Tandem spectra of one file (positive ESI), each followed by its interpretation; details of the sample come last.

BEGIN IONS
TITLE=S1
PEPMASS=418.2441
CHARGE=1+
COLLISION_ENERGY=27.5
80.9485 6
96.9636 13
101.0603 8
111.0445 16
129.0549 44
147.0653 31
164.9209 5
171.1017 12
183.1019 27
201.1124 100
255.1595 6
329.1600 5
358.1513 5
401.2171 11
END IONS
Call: The ion is C20H36NO8+. It comes off at 628 s.
Assigned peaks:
- 101.0603 C5H9O2+
- 111.0445 C6H7O2+
- 129.0549 C6H9O3+
- 147.0653 C6H11O4+
- 171.1017 C9H15O3+
- 183.1019 C10H15O3+
- 201.1124 C10H17O4+
- 255.1595 C14H23O4+
- 329.1600 C16H25O7+ (loss of C4H11NO)

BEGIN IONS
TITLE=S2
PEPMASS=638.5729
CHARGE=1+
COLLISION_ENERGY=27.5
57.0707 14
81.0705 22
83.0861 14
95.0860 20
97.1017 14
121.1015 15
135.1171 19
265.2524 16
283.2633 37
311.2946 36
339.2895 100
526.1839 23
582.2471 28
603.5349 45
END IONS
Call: DG 18:1_18:1, C39H72O5, [M+NH4]+; diacylglycerol by its class-specific fragments. It comes off at 629 s.
Assigned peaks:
- 57.0707 C4H9+
- 81.0705 C6H9+
- 83.0861 C6H11+
- 95.0860 C7H11+
- 97.1017 C7H13+
- 283.2633 C18H35O2+
- 311.2946 C20H39O2+
- 339.2895 C21H39O3+
- 603.5349 C39H71O4+ (loss of H2O + NH3)

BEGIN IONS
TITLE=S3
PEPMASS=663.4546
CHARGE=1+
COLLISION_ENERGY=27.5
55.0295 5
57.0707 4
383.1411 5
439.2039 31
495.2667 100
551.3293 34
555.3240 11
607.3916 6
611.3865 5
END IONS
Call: Putatively Tris(2,4-di-tert-butylphenyl)phosphate (C42H63O4P, [M+H]+): CC(C)(C)c1ccc(OP(=O)(Oc2ccc(C(C)(C)C)cc2C(C)(C)C)Oc2ccc(C(C)(C)C)cc2C(C)(C)C)c(C(C)(C)C)c1. (Organic acids and derivatives / Organic phosphoric acids and derivatives). It comes off at 630 s.
Assigned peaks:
- 383.1411 C22H24O4P+
- 439.2039 C26H32O4P+
- 495.2667 C30H40O4P+
- 551.3293 C34H48O4P+
- 607.3916 C38H56O4P+ (loss of C4H8)

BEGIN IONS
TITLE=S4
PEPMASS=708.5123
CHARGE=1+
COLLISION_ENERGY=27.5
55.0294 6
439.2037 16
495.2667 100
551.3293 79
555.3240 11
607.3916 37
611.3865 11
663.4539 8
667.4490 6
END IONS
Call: Unknown. It comes off at 630 s.

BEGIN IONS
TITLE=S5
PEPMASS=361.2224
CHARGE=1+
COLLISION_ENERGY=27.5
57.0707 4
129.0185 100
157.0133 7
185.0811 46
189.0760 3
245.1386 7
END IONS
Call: [M+H]+, C18H32O7, CCCCOC(=O)CC(O)(CC(=O)OCCCC)C(=O)OCCCC, Tributyl citrate [level 2]. (Organic acids and derivatives > Carboxylic acids and derivatives). It comes off at 630 s.
Assigned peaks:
- 57.0707 C4H9+ (piece *CCCC)
- 129.0185 C5H5O4+
- 157.0133 C6H5O5+
- 185.0811 C9H13O4+

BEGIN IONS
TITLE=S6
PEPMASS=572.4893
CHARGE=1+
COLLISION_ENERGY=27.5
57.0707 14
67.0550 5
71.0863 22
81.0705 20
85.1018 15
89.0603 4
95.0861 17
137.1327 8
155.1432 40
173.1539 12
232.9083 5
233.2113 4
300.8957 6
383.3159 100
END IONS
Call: [M+NH4]+ of TG 30:0, C33H62O6 (rule-based lipid annotation). It comes off at 631 s.
Assigned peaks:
- 57.0707 C4H9+
- 67.0550 C5H7+
- 71.0863 C5H11+
- 81.0705 C6H9+
- 85.1018 C6H13+
- 95.0861 C7H11+
- 137.1327 C10H17+
- 155.1432 C10H19O+
- 173.1539 C10H21O2+
- 383.3159 C23H43O4+

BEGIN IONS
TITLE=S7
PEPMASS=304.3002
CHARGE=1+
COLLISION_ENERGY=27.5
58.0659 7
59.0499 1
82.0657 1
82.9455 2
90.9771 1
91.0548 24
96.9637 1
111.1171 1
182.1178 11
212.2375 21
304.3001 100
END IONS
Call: [M]+ of C21H38N: Benzododecinium, CCCCCCCCCCCC[N+](C)(C)Cc1ccccc1, or an isomer much like it. Likely class: Benzene and substituted derivatives. It comes off at 631 s.
Structure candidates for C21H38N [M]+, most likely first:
- 99% Benzododecinium, CCCCCCCCCCCC[N+](C)(C)Cc1ccccc1
- 1% none of these
Assigned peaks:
- 58.0659 C3H8N+
- 82.0657 C5H8N+
- 91.0548 C7H7+
- 111.1171 C8H15+
- 212.2375 C14H30N+ (loss of C7H8)
- 304.3001 precursor

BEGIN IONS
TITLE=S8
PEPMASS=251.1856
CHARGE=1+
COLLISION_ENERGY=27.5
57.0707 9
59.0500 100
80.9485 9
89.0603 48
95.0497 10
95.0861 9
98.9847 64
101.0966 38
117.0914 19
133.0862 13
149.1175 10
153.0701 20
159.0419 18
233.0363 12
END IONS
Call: Ion C12H27O5+, likely [M+H]+ of C12H26O5; structure open. It comes off at 631 s.
Assigned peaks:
- 57.0707 C4H9+
- 59.0500 C3H7O+
- 89.0603 C4H9O2+
- 95.0497 C6H7O+
- 95.0861 C7H11+
- 101.0966 C6H13O+
- 117.0914 C6H13O2+
- 133.0862 C6H13O3+

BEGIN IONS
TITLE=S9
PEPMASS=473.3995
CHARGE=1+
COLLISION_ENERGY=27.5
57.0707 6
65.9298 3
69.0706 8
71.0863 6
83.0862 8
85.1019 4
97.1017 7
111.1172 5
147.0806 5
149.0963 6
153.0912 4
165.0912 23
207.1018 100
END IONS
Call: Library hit: alpha-TOCHOPHERYL ACETATE; C31H52O3; [M+H]+; CC(=O)Oc1c(C)c(C)c2c(c1C)CCC(C)(CCCC(C)CCCC(C)CCCC(C)C)O2. Chain, branch and double-bond positions are not determined. Compound class: Lipids and lipid-like molecules > Prenol lipids. It comes off at 631 s.
Assigned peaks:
- 57.0707 C4H9+
- 69.0706 C5H9+
- 71.0863 C5H11+
- 83.0862 C6H11+
- 85.1019 C6H13+
- 97.1017 C7H13+
- 111.1172 C8H15+
- 147.0806 C10H11O+
- 149.0963 C10H13O+
- 153.0912 C9H13O2+
- 165.0912 C10H13O2+
- 207.1018 C12H15O3+

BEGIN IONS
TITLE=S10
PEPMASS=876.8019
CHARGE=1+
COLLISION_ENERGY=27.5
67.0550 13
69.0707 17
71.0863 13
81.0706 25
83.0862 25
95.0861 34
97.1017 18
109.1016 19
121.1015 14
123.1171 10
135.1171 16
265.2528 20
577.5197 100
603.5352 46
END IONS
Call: triacylglycerol; TG 52:2; C55H102O6; [M+NH4]+. Sum composition; the individual chains are not resolved. It comes off at 632 s.
Assigned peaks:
- 67.0550 C5H7+
- 69.0707 C5H9+
- 71.0863 C5H11+
- 81.0706 C6H9+
- 83.0862 C6H11+
- 95.0861 C7H11+
- 97.1017 C7H13+
- 109.1016 C8H13+
- 265.2528 C18H33O+
- 577.5197 C37H69O4+
- 603.5352 C39H71O4+

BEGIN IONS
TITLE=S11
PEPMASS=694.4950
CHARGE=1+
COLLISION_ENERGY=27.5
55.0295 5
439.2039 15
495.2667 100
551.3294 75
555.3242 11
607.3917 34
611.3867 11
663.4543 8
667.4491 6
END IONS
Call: Unassigned. It comes off at 633 s.

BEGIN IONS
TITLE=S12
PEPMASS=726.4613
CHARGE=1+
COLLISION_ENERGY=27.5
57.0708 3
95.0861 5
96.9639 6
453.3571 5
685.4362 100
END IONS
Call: No annotation. It comes off at 633 s.

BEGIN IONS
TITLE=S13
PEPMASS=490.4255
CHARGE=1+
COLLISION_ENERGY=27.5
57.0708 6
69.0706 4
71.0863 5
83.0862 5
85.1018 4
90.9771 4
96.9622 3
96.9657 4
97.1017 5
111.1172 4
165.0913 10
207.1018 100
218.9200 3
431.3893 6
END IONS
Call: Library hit: alpha-TOCHOPHERYL ACETATE; C31H52O3; [M+NH4]+; CC(=O)Oc1c(C)c(C)c2c(c1C)CCC(C)(CCCC(C)CCCC(C)CCCC(C)C)O2. The spectrum does not place double bonds or branches. Compound class: Lipids and lipid-like molecules / Prenol lipids. It comes off at 635 s.
Assigned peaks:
- 57.0708 C4H9+
- 69.0706 C5H9+
- 71.0863 C5H11+
- 83.0862 C6H11+
- 85.1018 C6H13+
- 97.1017 C7H13+
- 111.1172 C8H15+
- 165.0913 C10H13O2+
- 207.1018 C12H15O3+
- 431.3893 C29H51O2+ (loss of C2H5NO)

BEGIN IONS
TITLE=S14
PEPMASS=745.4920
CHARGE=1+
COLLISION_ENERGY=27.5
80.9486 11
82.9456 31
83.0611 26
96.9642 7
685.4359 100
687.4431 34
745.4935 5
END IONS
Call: No annotation. It comes off at 636 s.

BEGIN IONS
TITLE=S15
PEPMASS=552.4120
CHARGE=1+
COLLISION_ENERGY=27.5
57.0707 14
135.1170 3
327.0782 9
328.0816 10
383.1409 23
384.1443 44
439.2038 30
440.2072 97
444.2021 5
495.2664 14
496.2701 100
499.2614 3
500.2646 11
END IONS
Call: Unknown. It comes off at 636 s.

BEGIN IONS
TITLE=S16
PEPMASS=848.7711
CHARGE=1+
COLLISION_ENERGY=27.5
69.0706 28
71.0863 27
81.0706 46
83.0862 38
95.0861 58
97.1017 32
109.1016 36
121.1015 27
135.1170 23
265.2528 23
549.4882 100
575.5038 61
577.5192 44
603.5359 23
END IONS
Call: [M+NH4]+ of TG 50:2, C53H98O6 (rule-based lipid annotation). It comes off at 636 s.
Assigned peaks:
- 69.0706 C5H9+
- 71.0863 C5H11+
- 81.0706 C6H9+
- 83.0862 C6H11+
- 95.0861 C7H11+
- 97.1017 C7H13+
- 109.1016 C8H13+
- 265.2528 C18H33O+
- 549.4882 C35H65O4+
- 575.5038 C37H67O4+
- 577.5192 C37H69O4+
- 603.5359 C39H71O4+

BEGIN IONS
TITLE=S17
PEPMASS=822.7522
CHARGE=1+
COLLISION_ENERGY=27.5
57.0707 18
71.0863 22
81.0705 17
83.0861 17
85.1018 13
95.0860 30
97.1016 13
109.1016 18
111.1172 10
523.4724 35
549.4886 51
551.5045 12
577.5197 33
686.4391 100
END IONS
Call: Lipid: TG 48:1 (C51H96O6, [M+NH4]+). It comes off at 637 s.
Assigned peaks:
- 57.0707 C4H9+
- 71.0863 C5H11+
- 81.0705 C6H9+
- 83.0861 C6H11+
- 85.1018 C6H13+
- 95.0860 C7H11+
- 97.1016 C7H13+
- 109.1016 C8H13+
- 111.1172 C8H15+
- 523.4724 C33H63O4+
- 549.4886 C35H65O4+
- 551.5045 C35H67O4+
- 577.5197 C37H69O4+

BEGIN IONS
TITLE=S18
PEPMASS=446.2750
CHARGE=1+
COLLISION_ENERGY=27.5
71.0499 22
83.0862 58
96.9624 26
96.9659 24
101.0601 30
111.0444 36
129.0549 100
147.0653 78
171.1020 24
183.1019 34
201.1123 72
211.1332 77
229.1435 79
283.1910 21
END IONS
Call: Ion C22H40NO8+, likely [M+NH4]+ of C22H36O8; structure open. It comes off at 637 s.
Structure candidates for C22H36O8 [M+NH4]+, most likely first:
- 9% O=C1CCCCC(=O)OCCCCOC(=O)CCCCC(=O)OCCCCCCO1 (in silico)
- 4% CC1(C)COC(=O)CCCCC(=O)OCC(C)(C)COC(=O)CCCCC(=O)OC1
- 3% O=C1CCCCCCC(=O)OCCCCOC(=O)CCCCC(=O)OCCCCO1 (in silico)
- 84% none of these
Assigned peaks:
- 71.0499 C4H7O+
- 83.0862 C6H11+
- 101.0601 C5H9O2+
- 111.0444 C6H7O2+
- 129.0549 C6H9O3+
- 147.0653 C6H11O4+
- 171.1020 C9H15O3+
- 183.1019 C10H15O3+
- 201.1123 C10H17O4+
- 211.1332 C12H19O3+
- 229.1435 C12H21O4+
- 283.1910 C16H27O4+

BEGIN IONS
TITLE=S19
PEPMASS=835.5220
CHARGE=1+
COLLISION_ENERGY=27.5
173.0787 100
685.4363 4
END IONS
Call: Unassigned. It comes off at 637 s.

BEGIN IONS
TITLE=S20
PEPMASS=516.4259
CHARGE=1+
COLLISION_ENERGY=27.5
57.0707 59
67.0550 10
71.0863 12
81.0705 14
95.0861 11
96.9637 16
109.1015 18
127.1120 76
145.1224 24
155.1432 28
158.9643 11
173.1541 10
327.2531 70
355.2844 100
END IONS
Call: Ion C29H58NO6+, likely [M+NH4]+ of C29H54O6; structure open. Likely class: Glycerolipids. It comes off at 638 s.
Assigned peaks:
- 57.0707 C4H9+
- 67.0550 C5H7+
- 71.0863 C5H11+
- 81.0705 C6H9+
- 95.0861 C7H11+
- 109.1015 C8H13+
- 127.1120 C8H15O+
- 145.1224 C8H17O2+
- 155.1432 C10H19O+
- 173.1541 C10H21O2+
- 327.2531 C19H35O4+
- 355.2844 C21H39O4+

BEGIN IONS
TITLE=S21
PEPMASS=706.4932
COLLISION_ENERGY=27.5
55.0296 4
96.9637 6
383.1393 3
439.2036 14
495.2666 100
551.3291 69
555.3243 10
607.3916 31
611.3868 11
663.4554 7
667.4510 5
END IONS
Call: Unassigned. It comes off at 638 s.

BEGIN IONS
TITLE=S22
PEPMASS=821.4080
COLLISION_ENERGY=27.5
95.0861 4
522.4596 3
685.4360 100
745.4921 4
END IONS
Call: Unknown. It comes off at 638 s.

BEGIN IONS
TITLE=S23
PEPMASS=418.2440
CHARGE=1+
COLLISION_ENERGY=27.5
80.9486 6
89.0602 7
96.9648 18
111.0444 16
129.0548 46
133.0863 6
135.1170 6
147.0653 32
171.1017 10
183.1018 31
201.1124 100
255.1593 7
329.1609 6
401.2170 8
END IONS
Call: The ion is C20H36NO8+. It comes off at 638 s.
Assigned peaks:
- 89.0602 C4H9O2+
- 111.0444 C6H7O2+
- 129.0548 C6H9O3+
- 133.0863 C6H13O3+
- 147.0653 C6H11O4+
- 171.1017 C9H15O3+
- 183.1018 C10H15O3+
- 201.1124 C10H17O4+
- 255.1593 C14H23O4+
- 329.1609 C16H25O7+ (loss of C4H11NO)

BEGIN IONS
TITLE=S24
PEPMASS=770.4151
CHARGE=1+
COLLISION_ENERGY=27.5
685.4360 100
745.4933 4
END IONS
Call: Unassigned. It comes off at 638 s.

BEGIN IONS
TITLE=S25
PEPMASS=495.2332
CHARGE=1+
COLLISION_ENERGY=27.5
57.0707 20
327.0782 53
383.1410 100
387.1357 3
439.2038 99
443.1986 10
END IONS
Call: Unassigned. It comes off at 639 s.

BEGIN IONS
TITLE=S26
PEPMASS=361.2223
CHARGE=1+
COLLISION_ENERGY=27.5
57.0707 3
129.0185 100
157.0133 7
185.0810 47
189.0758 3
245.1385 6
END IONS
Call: Putatively Tributyl citrate (C18H32O7, [M+H]+): CCCCOC(=O)CC(O)(CC(=O)OCCCC)C(=O)OCCCC. (Organic acids and derivatives / Carboxylic acids and derivatives). It comes off at 641 s.
Assigned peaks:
- 57.0707 C4H9+ (piece *CCCC)
- 129.0185 C5H5O4+
- 157.0133 C6H5O5+
- 185.0810 C9H13O4+

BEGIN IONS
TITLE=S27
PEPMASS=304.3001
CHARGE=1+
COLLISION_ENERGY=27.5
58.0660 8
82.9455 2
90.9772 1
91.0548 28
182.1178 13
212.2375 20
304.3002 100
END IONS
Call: [M]+ of C21H38N: Benzododecinium, CCCCCCCCCCCC[N+](C)(C)Cc1ccccc1, or an isomer much like it. Likely class: Benzene and substituted derivatives. It comes off at 641 s.
Structure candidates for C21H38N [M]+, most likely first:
- 99% Benzododecinium, CCCCCCCCCCCC[N+](C)(C)Cc1ccccc1
- 1% none of these
Assigned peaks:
- 58.0660 C3H8N+
- 91.0548 C7H7+
- 212.2375 C14H30N+ (loss of C7H8)
- 304.3002 precursor

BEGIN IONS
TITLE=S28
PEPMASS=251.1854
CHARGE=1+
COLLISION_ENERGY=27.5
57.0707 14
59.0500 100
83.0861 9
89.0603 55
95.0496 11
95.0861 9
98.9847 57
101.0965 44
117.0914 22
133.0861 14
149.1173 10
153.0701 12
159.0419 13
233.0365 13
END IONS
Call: Ion C12H27O5+, likely [M+H]+ of C12H26O5; structure open. It comes off at 641 s.
Assigned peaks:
- 57.0707 C4H9+
- 59.0500 C3H7O+
- 83.0861 C6H11+
- 89.0603 C4H9O2+
- 95.0496 C6H7O+
- 95.0861 C7H11+
- 101.0965 C6H13O+
- 117.0914 C6H13O2+
- 133.0861 C6H13O3+

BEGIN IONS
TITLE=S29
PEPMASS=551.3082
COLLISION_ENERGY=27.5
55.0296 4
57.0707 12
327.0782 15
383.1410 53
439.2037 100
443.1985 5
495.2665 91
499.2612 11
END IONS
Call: Unassigned. It comes off at 642 s.

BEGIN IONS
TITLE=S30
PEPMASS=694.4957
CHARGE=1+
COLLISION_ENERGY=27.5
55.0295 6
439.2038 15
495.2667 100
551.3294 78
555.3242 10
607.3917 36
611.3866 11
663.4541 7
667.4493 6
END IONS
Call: No annotation. It comes off at 643 s.

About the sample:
Organism or sample type: Homo sapiens
MS platform: Thermo Q Exactive Orbitrap
Material: adipose tissue
Clinical group: healthy
Extract: hexane phase (neutral lipids)
Sample: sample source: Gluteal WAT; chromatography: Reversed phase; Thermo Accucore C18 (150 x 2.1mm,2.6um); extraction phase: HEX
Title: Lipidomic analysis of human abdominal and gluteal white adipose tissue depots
